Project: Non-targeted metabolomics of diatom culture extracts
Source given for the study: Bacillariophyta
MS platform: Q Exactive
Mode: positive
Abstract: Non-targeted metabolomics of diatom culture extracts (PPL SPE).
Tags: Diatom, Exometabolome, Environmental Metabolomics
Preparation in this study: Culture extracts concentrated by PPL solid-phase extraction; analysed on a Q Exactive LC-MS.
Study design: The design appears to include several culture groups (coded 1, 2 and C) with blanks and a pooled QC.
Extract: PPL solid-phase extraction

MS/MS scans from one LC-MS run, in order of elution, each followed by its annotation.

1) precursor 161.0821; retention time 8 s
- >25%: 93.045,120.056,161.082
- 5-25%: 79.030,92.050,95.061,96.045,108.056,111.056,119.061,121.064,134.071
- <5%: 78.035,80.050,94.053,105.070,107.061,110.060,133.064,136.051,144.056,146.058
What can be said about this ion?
The ion is C8H9N4+.
Peaks:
- m/z 161.082 precursor
- m/z 134.071 C7H8N3+ loss of HCN
- m/z 121.064 C6H7N3+•
- m/z 120.056 C6H6N3+ loss of C2H3N
- m/z 119.061 C7H7N2+ loss of CH2N2
- m/z 108.056 C5H6N3+ loss of C3H3N
- m/z 107.061 C6H7N2+ loss of C2H2N2
- m/z 95.061 C5H7N2+ loss of C3H2N2
- m/z 93.045 C5H5N2+ loss of C3H4N2
- m/z 92.050 C6H6N+ loss of C2H3N3
- m/z 80.050 C5H6N+ loss of C3H3N3
- m/z 79.030 C4H3N2+ loss of C4H6N2

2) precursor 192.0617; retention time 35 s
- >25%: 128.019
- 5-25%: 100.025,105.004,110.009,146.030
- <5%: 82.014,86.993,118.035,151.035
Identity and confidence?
Unknown.

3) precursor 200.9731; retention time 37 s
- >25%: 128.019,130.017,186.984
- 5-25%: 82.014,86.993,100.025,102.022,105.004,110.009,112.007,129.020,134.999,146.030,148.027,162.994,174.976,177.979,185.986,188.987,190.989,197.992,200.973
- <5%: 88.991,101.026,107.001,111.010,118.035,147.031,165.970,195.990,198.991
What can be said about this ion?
Unknown.

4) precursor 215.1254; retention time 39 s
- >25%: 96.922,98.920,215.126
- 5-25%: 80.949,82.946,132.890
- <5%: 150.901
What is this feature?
No annotation.

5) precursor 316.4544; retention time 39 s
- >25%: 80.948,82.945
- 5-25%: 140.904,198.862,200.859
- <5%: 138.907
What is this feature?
No confident match or formula.

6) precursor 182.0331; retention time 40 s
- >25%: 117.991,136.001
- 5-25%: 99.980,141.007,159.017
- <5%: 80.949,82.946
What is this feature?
Not annotated.

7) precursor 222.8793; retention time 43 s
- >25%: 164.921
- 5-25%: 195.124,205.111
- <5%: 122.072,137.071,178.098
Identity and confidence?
Not annotated.

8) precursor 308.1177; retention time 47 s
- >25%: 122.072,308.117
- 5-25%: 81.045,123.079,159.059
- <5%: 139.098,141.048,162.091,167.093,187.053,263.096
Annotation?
The ion is C13H18N5O2S+.
Peaks:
- m/z 308.117 precursor
- m/z 263.096 C12H15N4OS+ loss of CH3NO
- m/z 187.053 C7H11N2O2S+
- m/z 167.093 C7H11N4O+
- m/z 162.091 C10H12NO+
- m/z 159.059 C6H11N2OS+
- m/z 141.048 C6H9N2S+
- m/z 139.098 C6H11N4+
- m/z 122.072 C6H8N3+
- m/z 81.045 C4H5N2+

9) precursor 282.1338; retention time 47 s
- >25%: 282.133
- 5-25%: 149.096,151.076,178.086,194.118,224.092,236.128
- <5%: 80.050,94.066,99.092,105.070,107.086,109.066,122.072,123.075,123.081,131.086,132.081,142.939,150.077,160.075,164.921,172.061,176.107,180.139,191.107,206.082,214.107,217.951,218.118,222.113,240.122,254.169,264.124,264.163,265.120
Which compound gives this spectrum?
C14H20NO5+; most likely C14H19NO5 as [M+H]+. No structure assigned.
Candidates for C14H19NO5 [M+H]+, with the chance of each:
- 22% CC(=O)C=CC=C(C)C1CNC(C(=O)O)C1CC(=O)O (in silico)
- 78% none of these
Peaks:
- m/z 282.133 precursor
- m/z 264.124 C14H18NO4+ loss of H2O
- m/z 240.122 C12H18NO4+ loss of C2H2O
- m/z 236.128 C13H18NO3+ loss of CH2O2
- m/z 224.092 C11H14NO4+ loss of C3H6O
- m/z 222.113 C12H16NO3+ loss of C2H4O2
- m/z 218.118 C13H16NO2+ loss of CH2O2 + H2O
- m/z 214.107 C10H16NO4+ loss of C4H4O
- m/z 206.082 C11H12NO3+ loss of C3H8O2
- m/z 194.118 C11H16NO2+ loss of C3H4O3
- m/z 191.107 C12H15O2+ loss of C2H5NO3
- m/z 180.139 C11H18NO+
- m/z 178.086 C10H12NO2+
- m/z 176.107 C11H14NO+
- m/z 172.061 C7H10NO4+
- m/z 160.075 C10H10NO+
- m/z 151.076 C9H11O2+
- m/z 132.081 C9H10N+
- m/z 131.086 C10H11+
- m/z 109.066 C7H9O+
- m/z 107.086 C8H11+
- m/z 105.070 C8H9+
- m/z 94.066 C6H8N+
- m/z 80.050 C5H6N+

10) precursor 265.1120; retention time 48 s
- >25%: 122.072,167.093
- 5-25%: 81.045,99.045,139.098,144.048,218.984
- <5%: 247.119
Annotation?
The ion is C12H17N4OS+.
Peaks:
- m/z 167.093 C7H11N4O+ loss of C5H6S
- m/z 144.048 C6H10NOS+
- m/z 139.098 C6H11N4+
- m/z 122.072 C6H8N3+
- m/z 81.045 C4H5N2+

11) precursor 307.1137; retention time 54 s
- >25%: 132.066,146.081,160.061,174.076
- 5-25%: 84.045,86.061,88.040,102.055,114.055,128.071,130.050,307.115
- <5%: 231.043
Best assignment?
C11H19N2O8+; most likely C11H18N2O8 as [M+H]+. No structure assigned.
Candidates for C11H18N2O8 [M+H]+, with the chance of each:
- 14% CC(C(=O)O)N(CCN(CC(=O)O)CC(=O)O)CC(=O)O
- 4% COC(=O)CN(CCN(CC(=O)O)CC(=O)O)CC(=O)O (in silico)
- 3% CC(CN(CC(=O)O)CC(=O)O)N(CC(=O)O)CC(=O)O
- 79% none of these
Peaks:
- m/z 307.115 precursor
- m/z 174.076 C7H12NO4+
- m/z 160.061 C6H10NO4+
- m/z 146.081 C6H12NO3+
- m/z 132.066 C5H10NO3+
- m/z 130.050 C5H8NO3+
- m/z 128.071 C6H10NO2+
- m/z 114.055 C5H8NO2+
- m/z 102.055 C4H8NO2+
- m/z 88.040 C3H6NO2+
- m/z 86.061 C4H8NO+
- m/z 84.045 C4H6NO+

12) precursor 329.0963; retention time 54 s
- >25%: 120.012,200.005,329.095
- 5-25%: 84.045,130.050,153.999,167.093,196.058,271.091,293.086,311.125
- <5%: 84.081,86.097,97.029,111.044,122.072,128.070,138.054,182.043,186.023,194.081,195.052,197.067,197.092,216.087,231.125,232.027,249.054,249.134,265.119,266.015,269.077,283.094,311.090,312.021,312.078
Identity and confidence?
C11H18N2NaO8+; most likely C11H18N2O8 as [M+Na]+. No structure assigned. Another ion of the same compound would help confirm this.
Peaks:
- m/z 329.095 precursor
- m/z 271.091 C9H16N2NaO6+ loss of C2H2O2
- m/z 269.077 C11H13N2O6+ loss of H5NaO2
- m/z 216.087 C9H14NO5+
- m/z 197.092 C9H13N2O3+
- m/z 196.058 C7H11NNaO4+
- m/z 194.081 C10H12NO3+
- m/z 182.043 C6H9NNaO4+
- m/z 138.054 C7H8NO2+
- m/z 130.050 C5H8NO3+
- m/z 128.070 C6H10NO2+
- m/z 111.044 C6H7O2+
- m/z 97.029 C5H5O2+
- m/z 86.097 C5H12N+
- m/z 84.081 C5H10N+
- m/z 84.045 C4H6NO+

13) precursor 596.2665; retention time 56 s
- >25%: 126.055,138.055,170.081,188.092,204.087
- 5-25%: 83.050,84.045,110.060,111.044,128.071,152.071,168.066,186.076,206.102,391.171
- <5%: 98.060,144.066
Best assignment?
C24H42N3O14+; most likely C24H41N3O14 as [M+H]+. No structure assigned. Class: Organooxygen compounds.
Peaks:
- m/z 391.171 C16H27N2O9+
- m/z 206.102 C8H16NO5+
- m/z 204.087 C8H14NO5+
- m/z 188.092 C8H14NO4+
- m/z 186.076 C8H12NO4+
- m/z 170.081 C8H12NO3+
- m/z 168.066 C8H10NO3+
- m/z 152.071 C8H10NO2+
- m/z 138.055 C7H8NO2+
- m/z 128.071 C6H10NO2+
- m/z 126.055 C6H8NO2+
- m/z 111.044 C6H7O2+
- m/z 110.060 C6H8NO+
- m/z 84.045 C4H6NO+
- m/z 83.050 C5H7O+

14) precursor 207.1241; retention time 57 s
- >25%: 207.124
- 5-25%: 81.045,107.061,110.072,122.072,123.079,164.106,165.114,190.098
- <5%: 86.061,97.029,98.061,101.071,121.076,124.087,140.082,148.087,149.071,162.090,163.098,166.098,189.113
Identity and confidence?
The ion is C10H15N4O+.
Peaks:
- m/z 207.124 precursor
- m/z 190.098 C10H12N3O+ loss of NH3
- m/z 189.113 C10H13N4+ loss of H2O
- m/z 166.098 C8H12N3O+ loss of C2H3N
- m/z 165.114 C8H13N4+ loss of C2H2O
- m/z 164.106 C8H12N4+•
- m/z 163.098 C8H11N4+ loss of C2H4O
- m/z 149.071 C8H9N2O+ loss of C2H6N2
- m/z 148.087 C8H10N3+ loss of C2H5NO
- m/z 124.087 C6H10N3+ loss of C4H5NO
- m/z 122.072 C6H8N3+ loss of C4H7NO
- m/z 121.076 C7H9N2+ loss of C3H6N2O
- m/z 110.072 C5H8N3+ loss of C5H7NO
- m/z 107.061 C6H7N2+
- m/z 101.071 C4H9N2O+
- m/z 98.061 C5H8NO+
- m/z 86.061 C4H8NO+
- m/z 81.045 C4H5N2+

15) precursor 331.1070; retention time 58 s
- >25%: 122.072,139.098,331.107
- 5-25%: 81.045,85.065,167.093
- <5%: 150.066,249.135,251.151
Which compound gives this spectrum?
C12H19N4O5S+; most likely C12H18N4O5S as [M+H]+. No structure assigned.
Candidates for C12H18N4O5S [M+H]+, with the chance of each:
- 34% CC(=C(CCO)S(=O)(=O)O)N(C=O)Cc1cnc(C)nc1N
- 66% none of these
Peaks:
- m/z 331.107 precursor
- m/z 167.093 C7H11N4O+
- m/z 150.066 C7H8N3O+
- m/z 139.098 C6H11N4+
- m/z 122.072 C6H8N3+
- m/z 85.065 C5H9O+
- m/z 81.045 C4H5N2+

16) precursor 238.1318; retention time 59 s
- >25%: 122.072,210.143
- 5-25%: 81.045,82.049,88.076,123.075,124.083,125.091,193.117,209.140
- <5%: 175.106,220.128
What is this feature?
No confident match or formula.

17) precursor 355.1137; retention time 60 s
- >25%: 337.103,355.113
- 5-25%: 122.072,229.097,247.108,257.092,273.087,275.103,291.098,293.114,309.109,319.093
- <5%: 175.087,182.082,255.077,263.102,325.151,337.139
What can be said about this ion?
C15H19N2O8+; most likely C15H18N2O8 as [M+H]+. No structure assigned.
Candidates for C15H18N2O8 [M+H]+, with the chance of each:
- 8% O=C(O)CCCC(NC=CC1=CC(C(=O)O)=NC(C(=O)O)C1)C(=O)O (in silico)
- 4% Nc1c(CC(=O)O)c(N)c(CC(=O)O)c(CC(=O)O)c1CCC(=O)O
- 3% Nc1c(CCC(=O)O)c(CC(=O)O)c(N)c(CC(=O)O)c1CC(=O)O
- 85% none of these
Peaks:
- m/z 355.113 precursor
- m/z 337.103 C15H17N2O7+ loss of H2O
- m/z 319.093 C15H15N2O6+ loss of 2 H2O
- m/z 309.109 C14H17N2O6+ loss of CH2O2
- m/z 293.114 C14H17N2O5+ loss of CH2O3
- m/z 291.098 C14H15N2O5+ loss of CH2O2 + H2O
- m/z 275.103 C14H15N2O4+ loss of CH4O4
- m/z 273.087 C14H13N2O4+ loss of CH6O4
- m/z 257.092 C14H13N2O3+ loss of CH6O5
- m/z 247.108 C13H15N2O3+
- m/z 229.097 C13H13N2O2+
- m/z 175.087 C10H11N2O+

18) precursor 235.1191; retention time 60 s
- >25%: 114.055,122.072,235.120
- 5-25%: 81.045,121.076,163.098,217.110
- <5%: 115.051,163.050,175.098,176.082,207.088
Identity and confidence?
The ion is C11H15N4O2+.
Peaks:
- m/z 235.120 precursor
- m/z 207.088 C9H11N4O2+ loss of C2H4
- m/z 176.082 C9H10N3O+ loss of C2H5NO
- m/z 175.098 C9H11N4+ loss of C2H4O2
- m/z 163.098 C8H11N4+ loss of C3H4O2
- m/z 122.072 C6H8N3+
- m/z 121.076 C7H9N2+
- m/z 115.051 C4H7N2O2+
- m/z 114.055 C5H8NO2+
- m/z 81.045 C4H5N2+
